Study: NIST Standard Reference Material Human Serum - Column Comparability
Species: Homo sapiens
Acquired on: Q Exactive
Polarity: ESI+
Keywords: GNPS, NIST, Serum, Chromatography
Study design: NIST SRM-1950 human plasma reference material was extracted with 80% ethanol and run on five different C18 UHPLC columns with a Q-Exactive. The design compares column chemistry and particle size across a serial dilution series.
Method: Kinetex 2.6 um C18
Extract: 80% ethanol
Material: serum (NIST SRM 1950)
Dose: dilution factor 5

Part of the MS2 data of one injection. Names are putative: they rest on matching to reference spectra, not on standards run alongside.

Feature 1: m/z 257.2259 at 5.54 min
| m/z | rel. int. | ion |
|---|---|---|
| 257.2261 | 100 | C19H29+ (precursor) |
| 175.1484 | 15 | C13H19+ (C6H10 lost) |
| 161.1328 | 34 | C12H17+ (C7H12 lost) |
| 147.1171 | 24 | C11H15+ (C8H14 lost) |
| 140.0683 | 15 |  |
| 135.1168 | 11 | C10H15+ (C9H14 lost) |
| 121.1016 | 9 | C9H13+ (C10H16 lost) |
| 109.1013 | 15 | C8H13+ (C11H16 lost) |
| 107.0857 | 10 | C8H11+ (C11H18 lost) |
| 97.0405 | 5 |  |
| 95.0856 | 15 | C7H11+ (C12H18 lost) |
| 91.9271 | 9 |  |
| 82.0048 | 6 |  |
| 54.9991 | 5 |  |
Annotation: The ion is C19H29+. Estimated probability 1.00.
Chance of each structure: Androstane-3,17-diol, CC12CCC3C(CCC4CC(O)CCC43C)C1CCC2O as [M+H-2H2O]+, p=30%; Androstenol, CC12C=CCC1C1CCC3CC(O)CCC3(C)C1CC2 as [M+H-H2O]+, p=11%; CC12CCCC=C1CCC1C2CCC2(C)C(O)CCC12 as [M+H-H2O]+, p=9%; CC12CCCCC1=CCC1C2=CCC2(C)CCCC12 as [M+H]+, p=4%; other, p=46%

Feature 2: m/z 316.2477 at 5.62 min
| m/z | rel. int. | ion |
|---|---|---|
| 316.2477 | 39 | C17H34NO4+ (precursor) |
| 257.1746 | 8 | C14H25O4+ (C3H9N lost) |
| 85.0285 | 100 | C4H5O2+ |
| 60.0812 | 11 | C3H10N+ |
Annotation: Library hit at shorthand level: CAR 10:0 | C17H33NO4 | [M+H]+. The spectrum gives chain length, not branching or attachment site. Belongs to acylcarnitine.

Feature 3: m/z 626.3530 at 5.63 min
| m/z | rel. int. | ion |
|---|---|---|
| 432.3130 | 12 |  |
| 415.3015 | 17 |  |
| 414.2999 | 100 | C26H40NO3+ |
| 339.2676 | 21 | C24H35O+ |
| 321.2574 | 14 | C24H33+ |
| 215.1797 | 4 | C16H23+ |
| 201.1638 | 7 | C15H21+ |
| 161.1322 | 4 | C12H17+ |
| 76.0394 | 15 | C2H6NO2+ |
Annotation: C32H52NO11+; most likely C32H51NO11 as [M+H]+. No structure assigned. Class: Steroids and steroid derivatives. Estimated probability 0.92.
Chance of each structure for C32H51NO11 [M+H]+: Glycochenodeoxycholic acid 3-glucuronide, CC(CCC(=O)NCC(=O)O)C1CCC2C3C(O)CC4CC(OC5OC(C(=O)O)C(O)C(O)C5O)CCC4(C)C3CCC12C, p=24%; CC(CCC(=O)NCC(=O)O)C1CCC2C3CCC4CC(OC5OC(C(=O)O)C(O)C(O)C5O)CCC4(C)C3CC(O)C12C (in silico), p=11%; other, p=65%

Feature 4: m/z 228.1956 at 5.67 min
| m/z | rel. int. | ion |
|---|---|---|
| 193.1584 | 15 | C13H21O+ (H2O + NH3 lost) |
| 175.1480 | 54 | C13H19+ (2 H2O + NH3 lost) |
| 163.9407 | 19 |  |
| 149.1325 | 10 | C11H17+ (C2H9NO2 lost) |
| 147.1166 | 11 | C11H15+ (C2H11NO2 lost) |
| 119.0856 | 15 | C9H11+ (C4H15NO2 lost) |
| 109.1010 | 52 | C8H13+ (C5H13NO2 lost) |
| 97.1011 | 18 | C7H13+ (C6H13NO2 lost) |
| 95.0854 | 100 | C7H11+ (C6H15NO2 lost) |
| 93.0697 | 12 | C7H9+ (C6H17NO2 lost) |
| 83.0856 | 37 | C6H11+ (C7H15NO2 lost) |
| 81.0700 | 44 | C6H9+ (C7H17NO2 lost) |
| 67.0544 | 13 | C5H7+ (C8H19NO2 lost) |
| 55.0546 | 11 | C4H7+ (C9H19NO2 lost) |
Annotation: The ion is C13H26NO2+. Estimated probability 1.00.

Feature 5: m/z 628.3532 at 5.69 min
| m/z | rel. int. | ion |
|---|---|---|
| 590.7436 | 7 |  |
| 560.5137 | 7 |  |
| 381.3158 | 6 | C27H41O+ |
| 259.2632 | 99 | C16H35O2+ |
| 241.2520 | 31 | C16H33O+ |
| 141.0182 | 39 | C6H5O4+ |
| 125.1322 | 28 | C9H17+ |
| 111.1168 | 57 | C8H15+ |
| 97.1011 | 100 | C7H13+ |
| 83.0856 | 68 | C6H11+ |
| 71.0857 | 29 | C5H11+ |
| 69.0701 | 41 | C5H9+ |
| 57.0703 | 33 | C4H9+ |
| 55.0548 | 11 | C4H7+ |
Annotation: C28H54NO14+; most likely C28H50O14 as [M+NH4]+. No structure assigned. Class: Fatty Acyls. Estimated probability 0.97.

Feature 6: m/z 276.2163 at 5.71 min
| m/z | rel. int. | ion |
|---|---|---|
| 151.0965 | 100 | C6H15O4+ (C8H15N lost) |
| 133.0856 | 23 |  |
| 109.1012 | 6 | C8H13+ (C6H17NO4 lost) |
| 107.0703 | 6 | C4H11O3+ (C10H19NO lost) |
| 89.0597 | 95 |  |
| 67.0546 | 16 | C5H7+ |
Annotation: Ion formula probably C14H30NO4+. Estimated probability 0.83.

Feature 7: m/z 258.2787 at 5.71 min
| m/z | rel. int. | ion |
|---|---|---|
| 258.2785 | 26 | C16H36NO+ (precursor) |
| 241.2715 | 8 |  |
| 240.2684 | 100 | C16H34N+ (H2O lost) |
| 240.1957 | 23 |  |
| 194.1904 | 7 |  |
| 193.9866 | 4 |  |
| 177.1636 | 5 |  |
| 155.8374 | 4 |  |
| 97.1011 | 15 | C7H13+ (C9H23NO lost) |
| 89.0599 | 17 |  |
| 83.0857 | 20 | C6H11+ (C10H25NO lost) |
| 69.0702 | 18 | C5H9+ (C11H27NO lost) |
| 55.0547 | 4 | C4H7+ |
Annotation: C16H36NO+; most likely C16H35NO as [M+H]+. No structure assigned. Estimated probability 0.95.
Chance of each structure for C16H35NO [M+H]+: 1-aminohexadecan-2-ol, CCCCCCCCCCCCCCC(O)CN, p=22%; CCCCCCCCCCCCC(O)CCCN (in silico), p=3%; other, p=75%

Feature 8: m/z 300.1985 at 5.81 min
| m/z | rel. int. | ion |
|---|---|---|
| 283.1719 | 27 | C16H27O2S+ (NH3 lost) |
| 220.7596 | 8 |  |
| 163.1479 | 100 | C12H19+ (C4H11NO2S lost) |
| 161.1323 | 13 | C12H17+ (C4H13NO2S lost) |
| 123.1166 | 8 | C9H15+ (C7H15NO2S lost) |
| 121.1011 | 17 | C9H13+ (C7H17NO2S lost) |
| 107.0855 | 28 | C8H11+ (C8H19NO2S lost) |
| 95.0854 | 11 | C7H11+ |
| 93.0698 | 41 | C7H9+ |
| 89.0598 | 12 |  |
| 81.0699 | 15 | C6H9+ |
| 79.0544 | 29 | C6H7+ |
| 69.0705 | 10 | C5H9+ |
| 67.0544 | 10 | C5H7+ |
Annotation: Ion formula probably C16H30NO2S+. Estimated probability 0.67.

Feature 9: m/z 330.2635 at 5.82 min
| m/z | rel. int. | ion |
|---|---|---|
| 330.2630 | 40 | C18H36NO4+ (precursor) |
| 271.1887 | 11 |  |
| 85.0285 | 100 | C4H5O2+ |
| 60.0812 | 6 | C3H10N+ |
Annotation: CAR 11:0, C18H35NO4, [M+H]+; acylcarnitine by its class-specific fragments.

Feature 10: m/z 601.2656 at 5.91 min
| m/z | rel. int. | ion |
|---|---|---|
| 303.1322 | 15 | C13H21NO7+• |
| 300.1426 | 11 |  |
| 299.1709 | 6 | C13H23N4O4+ |
| 299.1382 | 100 | C17H19N2O3+ |
| 285.1238 | 12 | C16H17N2O3+ |
Annotation: C33H37N4O7+; most likely C33H36N4O7 as [M+H]+. No structure assigned. Class: Tetrapyrroles and derivatives. Estimated probability 0.93.

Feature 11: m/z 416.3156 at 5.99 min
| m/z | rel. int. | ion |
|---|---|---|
| 416.3157 | 23 | C26H42NO3+ (precursor) |
| 341.2843 | 20 | C24H37O+ (C2H5NO2 lost) |
| 323.2730 | 33 | C24H35+ (C2H7NO3 lost) |
| 229.1953 | 8 | C17H25+ (C9H17NO3 lost) |
| 227.1794 | 9 | C17H23+ (C9H19NO3 lost) |
| 213.1643 | 11 | C16H21+ |
| 161.1332 | 7 | C12H17+ |
| 135.1167 | 14 | C10H15+ |
| 121.1009 | 8 | C9H13+ |
| 109.1013 | 10 | C8H13+ |
| 107.0855 | 10 | C8H11+ |
| 85.0647 | 22 | C5H9O+ |
| 81.0700 | 10 | C6H9+ |
| 76.0395 | 100 | C2H6NO2+ |
Annotation: The ion is C26H42NO3+. Class: Steroids and steroid derivatives. Estimated probability 1.00.

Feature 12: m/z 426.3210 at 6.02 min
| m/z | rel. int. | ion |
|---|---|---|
| 374.2787 | 5 |  |
| 373.2733 | 28 | C24H37O3+ (2 H2O + NH3 lost) |
| 356.2663 | 15 |  |
| 355.2632 | 100 | C24H35O2+ (H9NO3 lost) |
| 337.2534 | 7 | C24H33O+ (H11NO4 lost) |
| 319.2420 | 4 |  |
| 245.1528 | 5 |  |
| 213.1644 | 8 | C16H21+ |
Annotation: Level 2: cholic acid | C24H40O5 | [M+NH4]+ | CC(CCC(=O)O)C1CCC2C3C(O)CC4CC(O)CCC4(C)C3CC(O)C12C. Class: Lipids and lipid-like molecules / Steroids and steroid derivatives.

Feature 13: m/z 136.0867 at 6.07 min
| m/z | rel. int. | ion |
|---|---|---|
| 136.0867 | 100 | C7H10N3+ (precursor) |
| 120.0441 | 7 |  |
| 109.0761 | 40 | C6H9N2+ (HCN lost) |
| 108.0556 | 6 | C5H6N3+ (C2H4 lost) |
| 96.0686 | 5 |  |
| 95.0603 | 23 | C5H7N2+ (C2H3N lost) |
| 94.0651 | 4 | C6H8N+ (CH2N2 lost) |
| 91.0539 | 5 |  |
| 71.0293 | 4 |  |
| 68.0498 | 4 | C4H6N+ (C3H4N2 lost) |
Annotation: The ion is C7H10N3+. Estimated probability 1.00.

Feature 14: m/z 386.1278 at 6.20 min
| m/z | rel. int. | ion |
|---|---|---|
| 386.1280 | 100 | C18H20N5O3S+ (precursor) |
| 250.9378 | 11 |  |
| 232.9281 | 14 |  |
| 231.1234 | 28 | C12H15N4O+ (C6H5NO2S lost) |
| 230.1151 | 22 |  |
| 229.1084 | 40 | C12H13N4O+ (C6H7NO2S lost) |
| 156.0114 | 4 | C6H6NO2S+ |
| 108.0443 | 3 | C6H6NO+ |
Annotation: C18H20N5O3S+; most likely C18H19N5O3S as [M+H]+. No structure assigned. Class: Benzene and substituted derivatives. Estimated probability 0.98.
Chance of each structure for C18H19N5O3S [M+H]+: Nc1ccc(S(=O)(=O)Nc2nc3ccccc3nc2N2CCOCC2)cc1, p=11%; other, p=89%

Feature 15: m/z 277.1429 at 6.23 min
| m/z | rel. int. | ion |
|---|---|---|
| 277.1430 | 7 | C16H21O4+ (precursor) |
| 221.0815 | 7 | C12H13O4+ (C4H8 lost) |
| 211.9874 | 5 |  |
| 203.0702 | 5 | C12H11O3+ (C4H10O lost) |
| 175.0754 | 8 | C11H11O2+ (C5H10O2 lost) |
| 149.0233 | 100 | C8H5O3+ (C8H16O lost) |
| 57.0702 | 15 | C4H9+ |
| 55.0547 | 6 | C4H7+ |
Annotation: The ion is C16H21O4+. Estimated probability 1.00.

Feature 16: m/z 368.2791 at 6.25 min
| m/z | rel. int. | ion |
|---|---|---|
| 368.2792 | 56 | C21H38NO4+ (precursor) |
| 189.1643 | 8 | C14H21+ (C7H17NO4 lost) |
| 85.0284 | 100 | C4H5O2+ |
| 60.0812 | 10 | C3H10N+ |
Annotation: The ion is C21H38NO4+. Class: Fatty Acyls. Estimated probability 1.00.

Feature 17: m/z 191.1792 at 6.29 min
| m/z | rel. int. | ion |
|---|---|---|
| 191.1789 | 31 | C14H23+ (precursor) |
| 167.9770 | 6 |  |
| 149.1323 | 6 | C11H17+ (C3H6 lost) |
| 139.9822 | 12 |  |
| 135.1168 | 100 | C10H15+ (C4H8 lost) |
| 133.0645 | 5 |  |
| 128.0189 | 16 |  |
| 121.1011 | 30 | C9H13+ (C5H10 lost) |
| 119.0854 | 13 | C9H11+ (C5H12 lost) |
| 107.0852 | 26 | C8H11+ (C6H12 lost) |
| 105.9630 | 16 |  |
| 93.0697 | 7 | C7H9+ (C7H14 lost) |
| 83.0856 | 18 | C6H11+ (C8H12 lost) |
| 69.0702 | 7 | C5H9+ (C9H14 lost) |
Annotation: The ion is C14H23+. Estimated probability 1.00.

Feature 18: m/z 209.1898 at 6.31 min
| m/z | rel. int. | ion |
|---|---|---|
| 209.1898 | 100 | C14H25O+ (precursor) |
| 167.1431 | 10 | C11H19O+ (C3H6 lost) |
| 153.1273 | 73 | C10H17O+ (C4H8 lost) |
| 135.1166 | 33 | C10H15+ (C4H10O lost) |
| 125.0959 | 38 | C8H13O+ (C6H12 lost) |
| 121.1011 | 12 | C9H13+ (C5H12O lost) |
| 111.0805 | 11 | C7H11O+ (C7H14 lost) |
| 109.1009 | 17 | C8H13+ (C6H12O lost) |
| 107.0854 | 17 | C8H11+ (C6H14O lost) |
| 95.0855 | 34 | C7H11+ (C7H14O lost) |
| 85.1012 | 16 | C6H13+ (C8H12O lost) |
| 84.9597 | 24 |  |
| 83.0856 | 22 | C6H11+ (C8H14O lost) |
| 57.0703 | 16 | C4H9+ (C10H16O lost) |
Annotation: The ion is C14H25O+. Estimated probability 1.00.
Chance of each structure for C14H26O2 [M+H-H2O]+: 2,4,7,9-Tetramethyl-5-decyne-4,7-diol, CC(C)CC(C)(O)C#CC(C)(O)CC(C)C, p=30%; other, p=70%

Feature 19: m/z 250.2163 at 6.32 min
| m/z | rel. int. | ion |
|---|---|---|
| 250.2160 | 49 | C16H28NO+ (precursor) |
| 246.7428 | 7 |  |
| 235.1530 | 7 |  |
| 226.9230 | 9 |  |
| 208.2060 | 100 | C14H26N+ (C2H2O lost) |
| 191.1782 | 11 |  |
| 138.0910 | 14 | C8H12NO+ (C8H16 lost) |
| 135.1165 | 36 | C10H15+ (C6H13NO lost) |
| 98.9840 | 8 |  |
| 83.0856 | 7 | C6H11+ (C10H17NO lost) |
| 59.0497 | 6 | C3H7O+ (C13H21N lost) |
Annotation: The ion is C16H28NO+. Estimated probability 0.99.

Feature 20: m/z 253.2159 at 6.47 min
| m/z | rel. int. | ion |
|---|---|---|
| 253.2157 | 20 | C16H29O2+ (precursor) |
| 197.1535 | 25 | C12H21O2+ (C4H8 lost) |
| 169.1226 | 4 | C10H17O2+ (C6H12 lost) |
| 141.0909 | 100 | C8H13O2+ (C8H16 lost) |
| 135.1169 | 4 | C10H15+ (C6H14O2 lost) |
| 127.0752 | 20 | C7H11O2+ (C9H18 lost) |
| 113.0597 | 13 | C6H9O2+ (C10H20 lost) |
| 87.0440 | 5 | C4H7O2+ (C12H22 lost) |
| 83.0855 | 5 | C6H11+ (C10H18O2 lost) |
| 69.0702 | 6 | C5H9+ (C11H20O2 lost) |
Annotation: The ion is C16H29O2+. Estimated probability 0.99.

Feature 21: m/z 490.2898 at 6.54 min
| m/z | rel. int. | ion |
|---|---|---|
| 490.2900 | 10 | C22H46NNaO7P+ (precursor) |
| 431.2169 | 39 | C19H37NaO7P+ (C3H9N lost) |
| 285.2427 | 10 | C17H33O3+ |
| 146.9816 | 12 | C2H5NaO4P+ |
| 104.1069 | 100 | C5H14NO+ |
| 86.0965 | 12 | C5H12N+ |
Annotation: Lipid LPC 14:0 (C22H46NO7P, [M+Na]+), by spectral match. The spectrum gives chain length, not branching or attachment site. Class: lysophosphatidylcholine.

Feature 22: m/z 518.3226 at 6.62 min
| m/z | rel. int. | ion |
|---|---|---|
| 184.0731 | 100 | C5H15NO4P+ |
| 125.0000 | 5 | C2H6O4P+ |
| 104.1067 | 15 | C5H14NO+ |
| 91.9255 | 7 |  |
| 86.0965 | 11 | C5H12N+ |
Annotation: Level 3: LPC 18:3 | C26H48NO7P | [M+H]+.

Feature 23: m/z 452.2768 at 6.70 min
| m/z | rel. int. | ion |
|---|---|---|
| 312.2605 | 8 |  |
| 311.2574 | 100 | C19H35O3+ (C2H8NO4P lost) |
| 216.0631 | 6 | C5H15NO6P+ |
| 197.0527 | 6 |  |
| 181.8910 | 7 |  |
| 123.0837 | 6 |  |
| 91.9258 | 12 |  |
| 90.9766 | 7 |  |
| 62.0604 | 11 | C2H8NO+ |
Annotation: Fragments are those of a lysophosphatidylethanolamine. Mass fits LPE 16:1, C21H42NO7P, as [M+H]+.

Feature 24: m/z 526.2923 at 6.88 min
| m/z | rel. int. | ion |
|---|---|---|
| 386.2776 | 8 |  |
| 385.2732 | 100 | C25H37O3+ (C2H8NO4P lost) |
| 208.1993 | 6 |  |
| 133.1003 | 7 | C10H13+ |
| 131.0858 | 13 | C10H11+ |
| 121.1013 | 6 | C9H13+ |
| 105.0698 | 10 | C8H9+ |
| 95.0855 | 7 | C7H11+ |
| 93.0698 | 24 | C7H9+ |
| 91.0541 | 25 | C7H7+ |
| 81.0701 | 11 | C6H9+ |
| 79.0544 | 14 | C6H7+ |
| 67.9455 | 5 |  |
| 67.0546 | 25 | C5H7+ |
Annotation: Level 3: LPE 22:6 | C27H44NO7P | [M+H]+. The chain is known only by its carbons and double bonds.

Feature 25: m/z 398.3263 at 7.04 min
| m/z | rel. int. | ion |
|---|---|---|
| 398.3263 | 46 | C23H44NO4+ (precursor) |
| 296.2944 | 16 | C19H38NO+ (C4H6O3 lost) |
| 90.9765 | 5 |  |
| 85.0285 | 100 | C4H5O2+ |
| 60.0812 | 12 | C3H10N+ |
Annotation: The ion is C23H44NO4+. Class: Fatty Acyls. Estimated probability 1.00.

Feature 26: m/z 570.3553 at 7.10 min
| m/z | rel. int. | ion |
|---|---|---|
| 570.3564 | 7 | C30H53NO7P+ (precursor) |
| 184.0733 | 100 | C5H15NO4P+ |
| 124.9998 | 8 | C2H6O4P+ |
| 104.1069 | 93 | C5H14NO+ |
| 86.0965 | 20 | C5H12N+ |
| 60.0812 | 7 | C3H10N+ |
Annotation: [M+H]+ of LPC 22:5, C30H52NO7P (rule-based lipid annotation).

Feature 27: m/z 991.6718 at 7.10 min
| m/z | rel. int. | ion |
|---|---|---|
| 497.3429 | 5 |  |
| 496.3396 | 46 | C24H51NO7P+ |
| 478.3290 | 9 | C24H49NO6P+ |
| 184.0732 | 100 | C5H15NO4P+ |
| 124.9997 | 4 | C2H6O4P+ |
| 104.1069 | 100 | C5H14NO+ |
| 86.0964 | 15 | C5H12N+ |
| 60.0812 | 4 | C3H10N+ |
Annotation: The ion is C48H101N2O14P2+. Class: Glycerophospholipids. Estimated probability 0.98.

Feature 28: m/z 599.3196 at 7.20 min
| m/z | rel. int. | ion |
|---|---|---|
| 340.2946 | 13 |  |
| 339.2897 | 100 | C21H39O3+ |
| 265.2516 | 4 | C18H33O+ |
| 155.0105 | 28 | C3H8O5P+ |
| 135.1168 | 4 | C10H15+ |
| 121.1013 | 5 | C9H13+ |
| 111.1170 | 4 | C8H15+ |
| 98.9840 | 8 | H4O4P+ |
| 97.1015 | 8 | C7H13+ |
| 95.0857 | 7 | C7H11+ |
| 81.0701 | 4 | C6H9+ |
| 69.0703 | 7 | C5H9+ |
Annotation: C27H52O12P+; most likely C27H51O12P as [M+H]+. No structure assigned. Class: Glycerophospholipids. Estimated probability 0.95.

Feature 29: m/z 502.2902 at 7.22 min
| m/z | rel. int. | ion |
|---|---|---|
| 502.2890 | 23 | C23H46NNaO7P+ (precursor) |
| 460.2502 | 7 |  |
| 459.2482 | 100 | C21H41NaO7P+ (C2H5N lost) |
| 442.2410 | 5 |  |
| 441.2377 | 22 | C21H39NaO6P+ (C2H7NO lost) |
| 379.2812 | 5 | C21H40NaO4+ (C2H6NO3P lost) |
| 339.2892 | 29 | C21H39O3+ (C2H7NNaO4P lost) |
| 220.9344 | 6 |  |
| 195.0030 | 6 | C3H9NaO6P+ |
| 120.9660 | 18 |  |
| 90.9766 | 13 |  |
Annotation: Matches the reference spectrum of LPE 18:1: C23H46NO7P, ion [M+Na]+. The chain is known only by its carbons and double bonds. Compound class: lysophosphatidylethanolamine.

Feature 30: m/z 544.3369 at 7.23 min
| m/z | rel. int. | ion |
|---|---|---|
| 544.3373 | 10 | C26H52NNaO7P+ (precursor) |
| 486.2664 | 4 |  |
| 485.2639 | 38 | C23H43NaO7P+ (C3H9N lost) |
| 339.2896 | 7 | C21H39O3+ |
| 146.9817 | 21 | C2H5NaO4P+ |
| 104.1070 | 100 | C5H14NO+ |
| 86.0965 | 18 | C5H12N+ |
Annotation: Lipid LPC 18:1 (C26H52NO7P, [M+Na]+), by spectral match. (lysophosphatidylcholine)

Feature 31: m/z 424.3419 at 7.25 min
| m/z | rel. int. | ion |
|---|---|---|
| 424.3422 | 52 | C25H46NO4+ (precursor) |
| 95.0855 | 5 | C7H11+ |
| 85.0285 | 100 | C4H5O2+ |
| 83.0856 | 5 | C6H11+ |
| 69.0702 | 9 | C5H9+ |
| 60.0812 | 15 | C3H10N+ |
Annotation: The ion is C25H46NO4+. Class: Fatty Acyls. Estimated probability 1.00.

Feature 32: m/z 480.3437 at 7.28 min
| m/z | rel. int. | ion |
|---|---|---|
| 480.3449 | 55 | C24H51NO6P+ (precursor) |
| 339.2895 | 10 | C21H39O3+ (C3H12NO3P lost) |
| 240.0996 | 11 | C8H19NO5P+ |
| 184.0734 | 32 | C5H15NO4P+ |
| 181.0260 | 18 | C5H10O5P+ |
| 124.9998 | 25 | C2H6O4P+ |
| 104.1069 | 100 | C5H14NO+ |
| 86.0965 | 45 | C5H12N+ |
| 60.0812 | 8 | C3H10N+ |
Annotation: The ion is C24H51NO6P+. Class: Glycerophospholipids. Estimated probability 1.00.

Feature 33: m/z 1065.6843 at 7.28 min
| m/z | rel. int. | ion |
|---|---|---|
| 544.3372 | 23 |  |
| 485.2646 | 20 |  |
| 146.9818 | 5 | C2H5NaO4P+ |
| 104.1070 | 100 | C5H14NO+ |
| 86.0964 | 14 | C5H12N+ |
Annotation: The ion is C52H104N2NaO14P2+. Class: Glycerophospholipids. Estimated probability 0.99.
